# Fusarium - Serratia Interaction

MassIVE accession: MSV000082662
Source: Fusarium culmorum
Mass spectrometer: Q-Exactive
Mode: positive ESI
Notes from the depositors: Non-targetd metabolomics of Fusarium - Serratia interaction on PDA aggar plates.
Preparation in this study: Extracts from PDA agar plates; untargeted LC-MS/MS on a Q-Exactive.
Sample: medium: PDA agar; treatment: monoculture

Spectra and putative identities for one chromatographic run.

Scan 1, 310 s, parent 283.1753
data = [(87.0441, 11, "C4H7O2+"), (89.0598, 999, "C4H9O2+"), (133.0860, 527, "C6H13O3+"), (177.1126, 81, "C8H17O4+"), (239.1495, 20, "C10H23O6+"), (283.1768, 132, "C12H27O7+ precursor")]
Interpretation: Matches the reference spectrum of Hexaethylene glycol. Formula C12H26O7, ion [M+H]+, structure O(CCO)CCOCCOCCOCCOCCO.

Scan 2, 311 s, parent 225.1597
data = [(84.0446, 758, "C4H6NO+"), (86.0966, 999, "C5H12N+"), (101.9504, 35), (110.0602, 48, "C6H8NO+"), (111.0636, 102), (113.9638, 34), (119.9599, 41), (121.0648, 935, "C8H9O+"), (125.1076, 60, "C7H13N2+"), (129.0659, 457, "C5H9N2O2+"), (133.0761, 38), (137.9709, 23), (138.0915, 270, "C8H12NO+"), (159.9694, 36), (160.9292, 33), (160.9876, 28), (162.9843, 27), (169.1339, 35), (180.1022, 565, "C10H14NO2+"), (197.1285, 659, "C10H17N2O2+"), (207.0772, 471), (225.1590, 348, "C12H21N2O2+ precursor")]
Interpretation: Composition C12H21N2O2+; not identified further.

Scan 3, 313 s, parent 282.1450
data = [(133.0758, 6), (161.0708, 24, "C9H9N2O+"), (179.0815, 102, "C9H11N2O2+"), (192.0655, 140, "C10H10NO3+"), (207.1010, 26, "C12H15O3+"), (208.1086, 41, "C10H14N3O2+"), (220.1083, 195, "C11H14N3O2+"), (227.2530, 5), (237.0877, 34, "C11H13N2O4+"), (246.1239, 136, "C13H16N3O2+"), (264.0917, 8), (264.1344, 510, "C13H18N3O3+"), (282.1449, 999, "C13H20N3O4+ precursor")]
Interpretation: Composition C13H20N3O4+; not identified further.

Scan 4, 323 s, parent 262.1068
data = [(90.9769, 40), (107.0604, 13), (138.0911, 20), (150.0919, 13), (174.1031, 13), (181.1226, 11), (182.0814, 149, "C9H12NO3+"), (188.1077, 69, "C12H14NO+"), (206.1178, 49, "C12H16NO2+"), (216.1019, 43, "C13H14NO2+"), (230.0928, 302), (234.1129, 349, "C13H16NO3+"), (244.0971, 999, "C14H14NO3+"), (262.1070, 253, "C14H16NO4+ precursor")]
Interpretation: Best formula C14H15NO4 as [M+H]+; not identified further.

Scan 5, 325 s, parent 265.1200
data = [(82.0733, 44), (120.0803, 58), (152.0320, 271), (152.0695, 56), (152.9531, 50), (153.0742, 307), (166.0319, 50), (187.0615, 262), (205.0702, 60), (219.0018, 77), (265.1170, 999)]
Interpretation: Unknown.

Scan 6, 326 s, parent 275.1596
data = [(86.0966, 999, "C5H12N+"), (116.0707, 178, "C5H10NO2+"), (126.0551, 56, "C6H8NO2+"), (132.1021, 743, "C6H14NO2+"), (144.0661, 168, "C6H10NO3+"), (169.1335, 13), (211.1439, 43, "C11H19N2O2+"), (233.1514, 13), (239.1388, 13), (257.1500, 41, "C12H21N2O4+")]
Interpretation: Ion C12H23N2O5+, likely [M+H]+ of C12H22N2O5; structure open.

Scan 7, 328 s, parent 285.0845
data = [(86.0965, 31), (91.9150, 15), (98.0600, 21, "C5H8NO+"), (126.0549, 113, "C6H8NO2+"), (193.1343, 22), (197.0690, 87, "C10H10N2NaO+"), (197.1300, 18), (198.0525, 18, "C10H9NNaO2+"), (198.1312, 67), (239.1397, 24), (243.0750, 98, "C11H12N2NaO3+"), (285.0849, 999, "C13H14N2NaO4+ precursor")]
Interpretation: Ion C13H14N2NaO4+, likely [M+Na]+ of C13H14N2O4; structure open.
Chance of each structure for C13H14N2O4 [M+Na]+: 2-acetamido-3-(5-hydroxy-1H-indol-3-yl)propanoic acid, CC(=O)NC(Cc1c[nH]c2ccc(O)cc12)C(=O)O 14%; CC(=O)NC(Cc1c[nH]c2cc(O)ccc12)C(=O)O 5%; something else 81%

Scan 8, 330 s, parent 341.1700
data = [(97.0286, 125, "C5H5O2+"), (99.0444, 24), (124.9521, 32), (152.1073, 20), (180.1019, 393, "C10H14NO2+"), (181.1332, 149, "C10H17N2O+"), (197.1286, 725, "C10H17N2O2+"), (198.1124, 313, "C10H16NO3+"), (277.1549, 45, "C15H21N2O3+"), (295.1650, 719, "C15H23N2O4+"), (305.1494, 677, "C16H21N2O4+"), (323.1626, 102), (330.3743, 23), (341.1711, 999, "C16H25N2O6+ precursor")]
Interpretation: Composition C16H25N2O6+; not identified further.
Chance of each structure for C16H24N2O6 [M+H]+: Miridesap, O=C(O)C1CCCN1C(=O)CCCCC(=O)N1CCCC1C(=O)O 19%; something else 81%
